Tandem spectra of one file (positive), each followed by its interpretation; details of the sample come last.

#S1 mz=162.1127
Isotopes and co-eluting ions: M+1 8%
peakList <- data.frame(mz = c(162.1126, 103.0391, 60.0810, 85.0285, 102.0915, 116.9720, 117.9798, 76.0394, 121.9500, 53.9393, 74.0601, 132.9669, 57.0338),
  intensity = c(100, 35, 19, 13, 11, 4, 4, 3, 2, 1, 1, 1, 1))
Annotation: Ion formula C7H16NO3+; adduct and structure open. Likely class: Organonitrogen compounds. Estimated probability 1.00. Retention time: 1.2 min. Energy setting: 40.
Fragment ions: 60.0810 = C3H10N+; 76.0394 = C2H6NO2+ (C5H10O lost); 85.0285 = C4H5O2+ (C3H11NO lost); 102.0915 = C5H12NO+ (C2H4O2 lost); 103.0391 = C4H7O3+ (C3H9N lost); 162.1126 = precursor

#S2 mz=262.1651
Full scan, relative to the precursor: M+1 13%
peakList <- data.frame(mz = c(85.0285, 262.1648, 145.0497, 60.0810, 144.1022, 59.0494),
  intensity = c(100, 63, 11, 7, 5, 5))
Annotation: acylcarnitine; CAR 5:0;O; C12H23NO5; [M+H]+. Retention time: 1.3 min. Energy setting: 40.
Fragment ions: 59.0494 = C3H7O+; 60.0810 = C3H10N+; 85.0285 = C4H5O2+; 144.1022 = C7H14NO2+; 145.0497 = C6H9O4+; 262.1648 = precursor

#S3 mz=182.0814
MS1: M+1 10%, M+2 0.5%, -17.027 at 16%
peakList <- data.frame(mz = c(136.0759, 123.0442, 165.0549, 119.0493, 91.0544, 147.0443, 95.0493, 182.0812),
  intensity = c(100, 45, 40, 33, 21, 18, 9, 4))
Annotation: Ion formula C9H12NO3+; adduct and structure open. Likely class: Carboxylic acids and derivatives. Estimated probability 1.00. Retention time: 1.3 min. Energy setting: 40.
Fragment ions: 91.0544 = C7H7+ (C2H5NO3 lost); 95.0493 = C6H7O+ (C3H5NO2 lost); 119.0493 = C8H7O+ (CH5NO2 lost); 123.0442 = C7H7O2+ (C2H5NO lost); 136.0759 = C8H10NO+ (CH2O2 lost); 147.0443 = C9H7O2+ (H2O + NH3 lost); 165.0549 = C9H9O3+ (NH3 lost); 182.0812 = precursor

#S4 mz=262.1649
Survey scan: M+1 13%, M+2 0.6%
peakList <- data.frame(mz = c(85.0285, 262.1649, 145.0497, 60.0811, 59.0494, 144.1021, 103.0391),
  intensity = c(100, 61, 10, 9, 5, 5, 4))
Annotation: Lipid: CAR 5:0;O (C12H23NO5, [M+H]+). Retention time: 1.2 min. Energy setting: 40.
Fragment ions: 59.0494 = C3H7O+; 60.0811 = C3H10N+; 85.0285 = C4H5O2+; 144.1021 = C7H14NO2+; 145.0497 = C6H9O4+; 262.1649 = precursor

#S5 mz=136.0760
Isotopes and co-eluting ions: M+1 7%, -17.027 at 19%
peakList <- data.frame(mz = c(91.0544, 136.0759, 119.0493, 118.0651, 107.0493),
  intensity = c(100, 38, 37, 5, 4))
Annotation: Ion formula C8H10NO+; adduct and structure open. Likely class: Phenols. May be an in-source fragment. Estimated probability 1.00. Retention time: 1.2 min. Energy setting: 40.
Fragment ions: 91.0544 = C7H7+ (CH3NO lost); 107.0493 = C7H7O+ (CH3N lost); 118.0651 = C8H8N+ (H2O lost); 119.0493 = C8H7O+ (NH3 lost); 136.0759 = precursor

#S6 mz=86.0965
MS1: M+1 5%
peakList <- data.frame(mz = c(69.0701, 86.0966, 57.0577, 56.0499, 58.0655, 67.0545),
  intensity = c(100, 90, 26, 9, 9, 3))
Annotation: Ion formula C5H12N+; adduct and structure open. May be an in-source fragment. Estimated probability 1.00. Retention time: 1.3 min. Energy setting: 40.
Fragment ions: 56.0499 = C3H6N+ (C2H6 lost); 58.0655 = C3H8N+ (C2H4 lost); 69.0701 = C5H9+ (NH3 lost); 86.0966 = precursor

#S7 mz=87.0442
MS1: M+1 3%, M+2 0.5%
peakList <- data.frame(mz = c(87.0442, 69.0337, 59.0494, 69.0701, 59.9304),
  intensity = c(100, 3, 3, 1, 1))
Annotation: Likely formula C4H6O2 ([M+H]+, ion C4H7O2+). Estimated probability 0.97. Retention time: 1.2 min. Energy setting: 40.
Fragment ions: 59.0494 = C3H7O+ (CO lost); 69.0337 = C4H5O+ (H2O lost); 87.0442 = precursor
Chance of each structure for C4H6O2 [M+H]+: 32% gamma-Butyrolactone, O=C1CCCO1; 7% CC(=O)C(C)=O; 6% Crotonic acid, CC=CC(=O)O; 55% other

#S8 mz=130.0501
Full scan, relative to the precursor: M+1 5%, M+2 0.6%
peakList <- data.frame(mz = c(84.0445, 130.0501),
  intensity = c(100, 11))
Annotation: Ion formula C5H8NO3+; adduct and structure open. May be an in-source fragment. Estimated probability 1.00. Retention time: 1.3 min. Energy setting: 40.
Fragment ions: 84.0445 = C4H6NO+ (CH2O2 lost); 130.0501 = precursor

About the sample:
Sample origin: Mus musculus
Instrument: Thermo Q Exactive HF hybrid Orbitrap
Genotype: wild type
Material: brown adipose tissue
Treatment: cold exposure 4 C
Method: positive mode, BEH C18
Time: 2 days
Project: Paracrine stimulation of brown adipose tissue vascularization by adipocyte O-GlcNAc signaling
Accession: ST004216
